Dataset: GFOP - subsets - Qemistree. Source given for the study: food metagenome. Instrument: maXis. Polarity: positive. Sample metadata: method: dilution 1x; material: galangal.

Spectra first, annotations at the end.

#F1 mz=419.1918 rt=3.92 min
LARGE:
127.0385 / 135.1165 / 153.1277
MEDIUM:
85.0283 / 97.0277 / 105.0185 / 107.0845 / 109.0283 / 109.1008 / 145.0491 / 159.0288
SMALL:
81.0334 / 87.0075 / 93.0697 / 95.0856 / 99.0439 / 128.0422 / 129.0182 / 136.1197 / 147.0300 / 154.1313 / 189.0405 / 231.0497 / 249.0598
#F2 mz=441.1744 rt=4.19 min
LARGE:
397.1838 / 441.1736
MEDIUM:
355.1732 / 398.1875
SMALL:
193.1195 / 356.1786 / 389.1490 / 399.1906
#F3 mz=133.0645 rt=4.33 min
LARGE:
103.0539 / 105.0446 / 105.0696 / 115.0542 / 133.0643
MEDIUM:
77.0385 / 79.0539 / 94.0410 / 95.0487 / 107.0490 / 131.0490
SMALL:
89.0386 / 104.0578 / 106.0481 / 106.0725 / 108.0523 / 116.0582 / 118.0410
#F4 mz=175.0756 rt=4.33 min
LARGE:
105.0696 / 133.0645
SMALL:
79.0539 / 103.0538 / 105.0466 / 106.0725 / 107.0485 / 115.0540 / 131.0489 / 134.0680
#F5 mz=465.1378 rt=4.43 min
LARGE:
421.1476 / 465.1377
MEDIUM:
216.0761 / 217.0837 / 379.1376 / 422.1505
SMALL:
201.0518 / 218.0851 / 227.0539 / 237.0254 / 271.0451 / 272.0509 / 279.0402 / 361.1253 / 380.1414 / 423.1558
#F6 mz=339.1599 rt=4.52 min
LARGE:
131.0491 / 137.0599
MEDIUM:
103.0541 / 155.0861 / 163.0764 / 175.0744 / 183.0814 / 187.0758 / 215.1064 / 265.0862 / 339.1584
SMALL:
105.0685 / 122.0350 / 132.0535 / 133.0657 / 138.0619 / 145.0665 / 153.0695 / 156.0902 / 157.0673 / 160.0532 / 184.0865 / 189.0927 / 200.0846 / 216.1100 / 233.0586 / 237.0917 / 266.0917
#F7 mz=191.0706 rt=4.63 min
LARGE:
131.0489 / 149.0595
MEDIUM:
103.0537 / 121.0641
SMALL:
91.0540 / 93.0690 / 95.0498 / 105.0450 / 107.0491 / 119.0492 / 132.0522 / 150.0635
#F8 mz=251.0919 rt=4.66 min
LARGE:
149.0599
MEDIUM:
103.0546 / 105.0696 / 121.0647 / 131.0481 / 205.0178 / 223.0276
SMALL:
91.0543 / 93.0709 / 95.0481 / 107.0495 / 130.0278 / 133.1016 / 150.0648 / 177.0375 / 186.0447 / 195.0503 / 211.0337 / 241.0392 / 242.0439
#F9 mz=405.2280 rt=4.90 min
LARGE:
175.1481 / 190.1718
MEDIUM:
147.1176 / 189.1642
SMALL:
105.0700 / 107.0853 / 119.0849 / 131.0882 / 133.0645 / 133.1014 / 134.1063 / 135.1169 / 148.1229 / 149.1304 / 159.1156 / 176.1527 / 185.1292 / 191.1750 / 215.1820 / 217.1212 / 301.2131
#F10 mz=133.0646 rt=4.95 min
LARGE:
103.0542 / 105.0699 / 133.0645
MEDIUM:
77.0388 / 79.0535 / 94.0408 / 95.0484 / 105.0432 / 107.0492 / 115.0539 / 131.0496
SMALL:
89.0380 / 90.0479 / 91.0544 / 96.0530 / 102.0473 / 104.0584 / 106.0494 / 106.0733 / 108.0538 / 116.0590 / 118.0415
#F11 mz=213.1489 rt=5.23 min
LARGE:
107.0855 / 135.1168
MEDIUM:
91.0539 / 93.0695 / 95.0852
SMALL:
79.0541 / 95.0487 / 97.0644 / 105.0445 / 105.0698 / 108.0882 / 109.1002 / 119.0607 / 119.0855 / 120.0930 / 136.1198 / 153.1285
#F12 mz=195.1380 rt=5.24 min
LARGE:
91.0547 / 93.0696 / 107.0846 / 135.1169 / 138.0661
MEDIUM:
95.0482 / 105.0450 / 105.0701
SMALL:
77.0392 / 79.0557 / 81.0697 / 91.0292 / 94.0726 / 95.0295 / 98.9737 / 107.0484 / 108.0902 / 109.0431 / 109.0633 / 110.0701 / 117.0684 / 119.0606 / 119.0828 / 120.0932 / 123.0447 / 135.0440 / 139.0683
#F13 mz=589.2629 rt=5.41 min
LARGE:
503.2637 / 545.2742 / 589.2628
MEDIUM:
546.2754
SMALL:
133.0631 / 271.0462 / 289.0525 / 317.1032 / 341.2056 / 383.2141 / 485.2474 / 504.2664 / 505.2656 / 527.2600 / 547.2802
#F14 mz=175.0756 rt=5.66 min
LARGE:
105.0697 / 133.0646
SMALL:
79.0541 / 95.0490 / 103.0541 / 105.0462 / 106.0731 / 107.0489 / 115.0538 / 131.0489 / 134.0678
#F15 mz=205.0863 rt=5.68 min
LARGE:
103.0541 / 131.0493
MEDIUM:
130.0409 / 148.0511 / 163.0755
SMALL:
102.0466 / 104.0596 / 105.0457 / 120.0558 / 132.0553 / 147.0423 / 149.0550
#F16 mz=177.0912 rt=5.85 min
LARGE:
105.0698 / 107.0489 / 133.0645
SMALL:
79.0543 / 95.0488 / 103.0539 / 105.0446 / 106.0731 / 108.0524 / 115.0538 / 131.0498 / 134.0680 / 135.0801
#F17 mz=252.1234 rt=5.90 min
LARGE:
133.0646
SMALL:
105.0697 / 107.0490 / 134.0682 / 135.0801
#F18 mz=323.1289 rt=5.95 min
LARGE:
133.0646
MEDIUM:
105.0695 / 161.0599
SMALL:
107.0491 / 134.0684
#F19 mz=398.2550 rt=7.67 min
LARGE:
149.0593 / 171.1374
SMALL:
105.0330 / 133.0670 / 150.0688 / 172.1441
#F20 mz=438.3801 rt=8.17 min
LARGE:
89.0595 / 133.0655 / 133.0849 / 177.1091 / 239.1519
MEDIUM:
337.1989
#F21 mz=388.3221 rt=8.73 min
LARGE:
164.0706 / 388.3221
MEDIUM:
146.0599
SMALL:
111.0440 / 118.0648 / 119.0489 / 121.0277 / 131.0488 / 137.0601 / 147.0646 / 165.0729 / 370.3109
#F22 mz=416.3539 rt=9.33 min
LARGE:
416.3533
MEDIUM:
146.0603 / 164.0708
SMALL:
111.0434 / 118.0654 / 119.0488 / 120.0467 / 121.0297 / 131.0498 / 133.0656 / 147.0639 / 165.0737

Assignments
F1 (419.1918): C19H31O10+; most likely C19H30O10 as [M+H]+. No structure assigned.
Peaks: m/z 249.0598 C9H13O8+; m/z 231.0497 C9H11O7+; m/z 159.0288 C6H7O5+; m/z 153.1277 C10H17O+; m/z 145.0491 C6H9O4+; m/z 135.1165 C10H15+; m/z 129.0182 C5H5O4+; m/z 127.0385 C6H7O3+; m/z 109.1008 C8H13+; m/z 109.0283 C6H5O2+; m/z 107.0845 C8H11+; m/z 105.0185 C3H5O4+; m/z 99.0439 C5H7O2+; m/z 97.0277 C5H5O2+; m/z 95.0856 C7H11+; m/z 93.0697 C7H9+; m/z 87.0075 C3H3O3+; m/z 85.0283 C4H5O2+; m/z 81.0334 C5H5O+
Ranked candidates for C19H30O10 [M+H]+: CC(C)C1=CC(OC2OC(COC(=O)CC(=O)O)C(O)C(O)C2O)C(C)(O)CC1 13%; CC(C)C1=C(OC2OC(COC(=O)CC(=O)O)C(O)C(O)C2O)CC(C)(O)CC1 5%; none of these 82%
F2 (441.1744): C19H30NaO10+; most likely C19H30O10 as [M+Na]+. No structure assigned.
Peaks: m/z 441.1736 precursor; m/z 397.1838 C18H30NaO8+; m/z 355.1732 C16H28NaO7+
F3 (133.0645): Ion formula C9H9O+; adduct and structure open. Co-elutes with F4, which gives this ion as a fragment: possibly formed in the source.
Peaks: m/z 133.0643 precursor; m/z 118.0410 C8H6O+•; m/z 115.0542 C9H7+; m/z 107.0490 C7H7O+; m/z 105.0696 C8H9+; m/z 103.0539 C8H7+; m/z 95.0487 C6H7O+; m/z 94.0410 C6H6O+•; m/z 89.0386 C7H5+; m/z 79.0539 C6H7+; m/z 77.0385 C6H5+
F4 (175.0756): Ion formula C11H11O2+; adduct and structure open.
Peaks: m/z 133.0645 C9H9O+; m/z 131.0489 C9H7O+; m/z 115.0540 C9H7+; m/z 107.0485 C7H7O+; m/z 105.0696 C8H9+; m/z 103.0538 C8H7+; m/z 79.0539 C6H7+
F5 (465.1378): C20H26NaO11+; most likely C20H26O11 as [M+Na]+. No structure assigned.
Peaks: m/z 465.1377 precursor; m/z 421.1476 C19H26NaO9+; m/z 379.1376 C19H23O8+; m/z 271.0451 C11H11O8+; m/z 227.0539 C10H11O6+; m/z 217.0837 C11H14NaO3+; m/z 216.0761 C11H13NaO3+•; m/z 201.0518 C10H10NaO3+
Ranked candidates for C20H26O11 [M+Na]+: CC=Cc1cc(OC)c(OC2OC(COC(=O)CC(=O)O)C(O)C(O)C2O)c(OC)c1 (in silico) 18%; none of these 82%
F6 (339.1599): Ion formula C21H23O4+; adduct and structure open.
Peaks: m/z 339.1584 precursor; m/z 265.0862 C17H13O3+; m/z 215.1064 C14H15O2+; m/z 187.0758 C12H11O2+; m/z 175.0744 C11H11O2+; m/z 155.0861 C12H11+; m/z 153.0695 C12H9+; m/z 137.0599 C8H9O2+; m/z 131.0491 C9H7O+; m/z 103.0541 C8H7+
F7 (191.0706): Level 3: related to the [M+H-H2O]+ ion of Tropic acid, O=C(O)C(CO)c1ccccc1, with +C2H2O (+42.0106 Da). That gives C11H11O3+. Reads as an acetyl group added. The formula is firmer than the structure.
Peaks: m/z 149.0595 C9H9O2+; m/z 131.0489 C9H7O+; m/z 121.0641 C8H9O+; m/z 119.0492 C8H7O+; m/z 107.0491 C7H7O+; m/z 103.0537 C8H7+; m/z 91.0540 C7H7+
F8 (251.0919): Ion formula C13H15O5+; adduct and structure open.
Peaks: m/z 149.0599 C9H9O2+; m/z 133.1016 C10H13+; m/z 131.0481 C9H7O+; m/z 121.0647 C8H9O+; m/z 107.0495 C7H7O+; m/z 105.0696 C8H9+; m/z 103.0546 C8H7+; m/z 95.0481 C6H7O+; m/z 91.0543 C7H7+
Ranked candidates for C13H16O6 [M+H-H2O]+: genipin 10-acetate, COC(=O)C1=COC(O)C2C(COC(C)=O)=CCC12 10%; none of these 90%
F9 (405.2280): Ion formula C23H33O6+; adduct and structure open.
Peaks: m/z 190.1718 C14H22+•; m/z 189.1642 C14H21+; m/z 175.1481 C13H19+; m/z 159.1156 C12H15+; m/z 135.1169 C10H15+; m/z 133.1014 C10H13+; m/z 133.0645 C9H9O+; m/z 119.0849 C9H11+; m/z 107.0853 C8H11+; m/z 105.0700 C8H9+
Ranked candidates for C23H32O6 [M+H]+: C=C1CCCC23OC4=C(CC2(C)C(C)CCC13C)C(=O)OC4(CC(=O)OC)OC 22%; C=C1CCCC2C1(C)CCC1(C)OC3=C(CC21C)C(=O)OC3(CC(=O)OC)OC 14%; none of these 64%
F10 (133.0646): Ion formula C9H9O+; adduct and structure open.
Peaks: m/z 133.0645 precursor; m/z 118.0415 C8H6O+•; m/z 115.0539 C9H7+; m/z 107.0492 C7H7O+; m/z 105.0699 C8H9+; m/z 103.0542 C8H7+; m/z 95.0484 C6H7O+; m/z 94.0408 C6H6O+•; m/z 91.0544 C7H7+; m/z 89.0380 C7H5+; m/z 79.0535 C6H7+; m/z 77.0388 C6H5+
F11 (213.1489): C12H21O3+; most likely C12H20O3 as [M+H]+. No structure assigned.
Peaks: m/z 135.1168 C10H15+; m/z 119.0855 C9H11+; m/z 109.1002 C8H13+; m/z 107.0855 C8H11+; m/z 105.0698 C8H9+; m/z 95.0852 C7H11+; m/z 95.0487 C6H7O+; m/z 93.0695 C7H9+; m/z 91.0539 C7H7+; m/z 79.0541 C6H7+
F12 (195.1380): Ion formula C12H19O2+; adduct and structure open.
Peaks: m/z 135.1169 C10H15+; m/z 123.0447 C7H7O2+; m/z 120.0932 C9H12+•; m/z 107.0846 C8H11+; m/z 105.0701 C8H9+; m/z 95.0482 C6H7O+; m/z 93.0696 C7H9+; m/z 91.0547 C7H7+; m/z 77.0392 C6H5+
Ranked candidates for C12H18O2 [M+H]+: C=C(C)C1CC=C(C)C(OC(C)=O)C1 11%; Myrtenyl acetate, CC(=O)OCC1=CCC2CC1C2(C)C 8%; none of these 81%
F13 (589.2629): Level 2: C29H42O11 | [M+Na]+ | OC1C(OCC2(C)CCCC3(C)C(CCC4=CCOC4=O)C(=C)CCC23)OC(COC(=O)CC(=O)O)C(O)C1O Isomers are not excluded. Class: Lipids and lipid-like molecules / Prenol lipids.
Peaks: m/z 589.2628 precursor; m/z 527.2600 C28H40NaO8+; m/z 503.2637 C28H39O8+; m/z 289.0525 C9H14NaO9+
F14 (175.0756): Ion formula C11H11O2+; adduct and structure open.
Peaks: m/z 133.0646 C9H9O+; m/z 131.0489 C9H7O+; m/z 115.0538 C9H7+; m/z 107.0489 C7H7O+; m/z 105.0697 C8H9+; m/z 103.0541 C8H7+; m/z 79.0541 C6H7+
F15 (205.0863): Ion formula C12H13O3+; adduct and structure open.
Peaks: m/z 163.0755 C10H11O2+; m/z 148.0511 C9H8O2+•; m/z 131.0493 C9H7O+; m/z 130.0409 C9H6O+•; m/z 103.0541 C8H7+
F16 (177.0912): Ion formula C11H13O2+; adduct and structure open.
Peaks: m/z 135.0801 C9H11O+; m/z 133.0645 C9H9O+; m/z 131.0498 C9H7O+; m/z 115.0538 C9H7+; m/z 107.0489 C7H7O+; m/z 105.0698 C8H9+; m/z 103.0539 C8H7+; m/z 95.0488 C6H7O+; m/z 79.0543 C6H7+
F17 (252.1234): Ion formula C13H18NO4+; adduct and structure open.
Peaks: m/z 135.0801 C9H11O+; m/z 133.0646 C9H9O+; m/z 107.0490 C7H7O+; m/z 105.0697 C8H9+
F18 (323.1289): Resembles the [M+H]+ spectrum of Bisdemethoxycurcumin (O=C(C=Cc1ccc(O)cc1)CC(=O)C=Cc1ccc(O)cc1, m/z 309.1121); the precursor differs by +CH2. So [M+H]+ of C20H18O4. Most simply one more CH2 (methylated form or homolog), position undetermined. The scaffold is a hypothesis.
Peaks: m/z 161.0599 C10H9O2+; m/z 133.0646 C9H9O+; m/z 107.0491 C7H7O+; m/z 105.0695 C8H9+
F19 (398.2550): C21H36NO6+; most likely C21H32O6 as [M+NH4]+. No structure assigned. Class: Benzene and substituted derivatives.
Peaks: m/z 171.1374 C10H19O2+; m/z 149.0593 C9H9O2+; m/z 105.0330 C7H5O+
Ranked candidates for C21H32O6 [M+NH4]+: 2-[2-[2-(2-ethylhexanoyloxy)ethoxy]ethoxy]ethyl benzoate, CCCCC(CC)C(=O)OCCOCCOCCOC(=O)c1ccccc1 47%; none of these 53%
F20 (438.3801): C23H52NO6+; most likely C23H48O6 as [M+NH4]+. No structure assigned. Class: Organooxygen compounds.
Peaks: m/z 133.0655 C9H9O+
Ranked candidates for C23H48O6 [M+NH4]+: 2-[2-[2-[2-(2-tridecoxyethoxy)ethoxy]ethoxy]ethoxy]ethanol, CCCCCCCCCCCCCOCCOCCOCCOCCOCCO 14%; CCCCCCCCCCCC(C)OCCOCCOCCOCCOCCO (in silico) 9%; CCCCCCCC(CCCCC)OCCOCCOCCOCCOCCO 3%; none of these 74%
F21 (388.3221): C25H42NO2+; most likely C25H41NO2 as [M+H]+. No structure assigned.
Peaks: m/z 388.3221 precursor; m/z 164.0706 C9H10NO2+; m/z 146.0599 C9H8NO+; m/z 137.0601 C8H9O2+; m/z 131.0488 C9H7O+; m/z 121.0277 C7H5O2+; m/z 119.0489 C8H7O+; m/z 118.0648 C8H8N+; m/z 111.0440 C6H7O2+
F22 (416.3539): C27H46NO2+; most likely C27H45NO2 as [M+H]+. No structure assigned.
Peaks: m/z 416.3533 precursor; m/z 164.0708 C9H10NO2+; m/z 146.0603 C9H8NO+; m/z 133.0656 C9H9O+; m/z 131.0498 C9H7O+; m/z 119.0488 C8H7O+; m/z 118.0654 C8H8N+
